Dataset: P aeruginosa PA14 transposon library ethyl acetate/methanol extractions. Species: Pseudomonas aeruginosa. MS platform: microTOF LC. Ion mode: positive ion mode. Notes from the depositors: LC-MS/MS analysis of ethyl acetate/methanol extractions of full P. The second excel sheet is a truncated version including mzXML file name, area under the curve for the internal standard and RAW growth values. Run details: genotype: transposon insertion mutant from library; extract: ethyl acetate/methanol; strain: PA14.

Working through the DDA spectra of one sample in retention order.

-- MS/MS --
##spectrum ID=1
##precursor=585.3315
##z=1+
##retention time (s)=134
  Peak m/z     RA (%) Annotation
  115.0869         14 C5H11N2O+
  183.1501         27 C10H19N2O+
  198.1290         15 C14H16N+
  211.1490         21
  226.1198        100 C10H16N3O3+
  227.1165         16
  229.1227         20
  240.0998         16
  241.0888         14
  258.1106         21
  339.1978         20
  355.1644         46 C15H23N4O6+
  357.1752         23
  375.1841         20
  455.2117         22 C20H31N4O8+
  468.2429         24 C21H34N5O7+
  472.2401         72
  473.2438         18
Call: Ion C26H45N6O9+, likely [M+H]+ of C26H44N6O9; structure open. (p = 0.96).
Ranked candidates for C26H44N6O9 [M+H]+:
  CC(C)CC(N)C(=O)N1CCCC1C(=O)NC(CCC(N)=O)C(=O)NC(CCC(=O)O)C(=O)NC(C(=O)O)C(C)C (in silico), p=11%
  CCC(C)C(N)C(=O)N1CCCC1C(=O)NC(CCC(N)=O)C(=O)NC(CCC(=O)O)C(=O)NC(C(=O)O)C(C)C (in silico), p=6%
  none of these, p=83%

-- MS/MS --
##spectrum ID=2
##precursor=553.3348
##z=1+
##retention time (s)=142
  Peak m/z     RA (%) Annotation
   86.0970         14  C5H12N+
  116.0694          9
  167.0837         10  C13H11+
  183.1526         29
  197.1343         18
  211.1449         16 C11H19N2O2+
  212.1052         25
  213.1097         10
  227.1038         11
  229.1551        100 C11H21N2O3+
  230.1197         22 C14H16NO2+
  244.1276         96
  245.1232         17
  309.1445         20 C15H21N2O5+
  325.1915         13
  326.1782         16
  343.2014         12
  440.2503         22
Call: Ion C26H45N6O7+, likely [M+H]+ of C26H44N6O7; structure open. Likely class: Polypeptides. (p = 0.94)

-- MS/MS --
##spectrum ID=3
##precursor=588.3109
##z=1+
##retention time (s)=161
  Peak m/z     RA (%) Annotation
  120.0841          7
  194.0866          5
  199.1101         19
  217.1320         33
  227.1046         47
  228.1030          8 C14H14NO2+
  229.1247         20 C15H17O2+
  245.1285         38 C14H17N2O2+
  247.1268         13 C10H19N2O5+
  251.1841          5
  263.1322          5
  270.1157          7
  308.0972          5 C12H14N5O5+
  323.1577          5
  324.2281          5 C17H30N3O3+
  344.1822        100
  345.1813         10
  361.1975          5
Call: Ion C29H42N5O8+, likely [M+H]+ of C29H41N5O8; structure open. (p = 0.91).
Ranked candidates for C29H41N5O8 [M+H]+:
  CC(C)C(NC(=O)C(CCC(=O)O)NC(=O)C1CCCN1C(=O)C(Cc1ccccc1)NC(=O)C1CCCN1)C(=O)O (in silico), p=8%
  CC(C)C(NC(=O)C(CCC(=O)O)NC(=O)C1CCCN1C(=O)C1CCCN1C(=O)C(N)Cc1ccccc1)C(=O)O (in silico), p=3%
  none of these, p=89%

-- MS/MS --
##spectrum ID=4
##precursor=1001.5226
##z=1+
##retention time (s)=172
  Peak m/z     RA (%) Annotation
  120.0820         13  C8H10N+
  155.0826         21 C7H11N2O2+
  183.1508         16 C10H19N2O+
  230.1159         46
  233.1310         13
  240.1757         12
  245.1340         11
  252.1351         14 C12H18N3O3+
  261.1273         30
  301.1925         14
  337.2224        100
  338.2223         33
  365.2211         76
  462.2709         13
  512.2825         15
  528.2789         12
  594.3238         64
  595.3224         25
Call: Ion C50H69N10O12+, likely [M+H]+ of C50H68N10O12; structure open. (p = 0.96).
Ranked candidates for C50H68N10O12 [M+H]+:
  CCC(C)C(NC(=O)C1CCCN1C(=O)CNC(=O)C1CCCN1C(=O)C(Cc1ccccc1)NC(=O)C1CCCN1C(=O)C(N)Cc1ccc(O)cc1)C(=O)N1CCCC1C(=O)NC(CC(N)=O)C(=O)O, p=48%
  none of these, p=52%

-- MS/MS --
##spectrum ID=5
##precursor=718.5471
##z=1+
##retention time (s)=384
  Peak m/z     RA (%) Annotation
  121.1038          5
  135.1279          5
  206.1955          5
  239.2444          7
  265.2529          6 C18H33O+
  266.2744          5
  280.2686         13
  282.2830          9
  308.2970          5 C20H38NO+
  309.3019          6
  311.2608          9
  313.2755          6 C19H37O3+
  339.2853         11 C21H39O3+
  575.4999         54
  576.5049         20
  577.5207        100 C37H69O4+
  578.5265         30
  579.5216          7
Call: Ion formula C39H77NO8P+; adduct and structure open. (p = 0.95)

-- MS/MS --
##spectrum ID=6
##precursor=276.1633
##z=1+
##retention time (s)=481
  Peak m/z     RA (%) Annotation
  132.0490          9
  147.0699          7
  148.0798          8
  162.0536         11 C9H8NO2+
  171.9618          6
  175.0625        100
  176.0697         10 C10H10NO2+
  188.0766         14
  202.0901          7
  216.1528          6
  254.0520          8
  255.0690          6
  258.1526          8
  261.1413          6
  273.2090          6
  274.1802         47
  274.2744          7
Call: Ion C16H22NO3+, likely [M+H]+ of C16H21NO3; structure open. (p = 0.90).
Ranked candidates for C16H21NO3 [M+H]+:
  2-heptyl-1,3-dihydroxyquinolin-4-one, CCCCCCCc1c(O)c(=O)c2ccccc2n1O, p=10%
  3-hydroxy-2-(7-hydroxyheptyl)-1H-quinolin-4-one, OCCCCCCCc1nc2ccccc2c(O)c1O (in silico), p=9%
  O=c1cc(CCCCCCCO)[nH]c2c(O)cccc12 (in silico), p=3%
  none of these, p=78%

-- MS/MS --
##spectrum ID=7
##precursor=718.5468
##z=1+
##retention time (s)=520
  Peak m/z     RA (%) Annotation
   95.0820          8
  123.1155          6   C9H15+
  163.1504          7
  177.1571          5
  239.2428         13
  265.2574         27
  266.2745          5
  280.2556          6
  282.2763          5 C18H36NO+
  293.2611          5
  308.2870          6
  313.2740          6 C19H37O3+
  339.2835         11
  575.4987         35
  576.5060         15 C33H71NO4P+
  577.5171        100 C37H69O4+
  578.5275         37 C33H73NO4P+
  579.5300          6
Call: Ion formula C39H77NO8P+; adduct and structure open. Likely class: Glycerophospholipids. (p = 0.95)
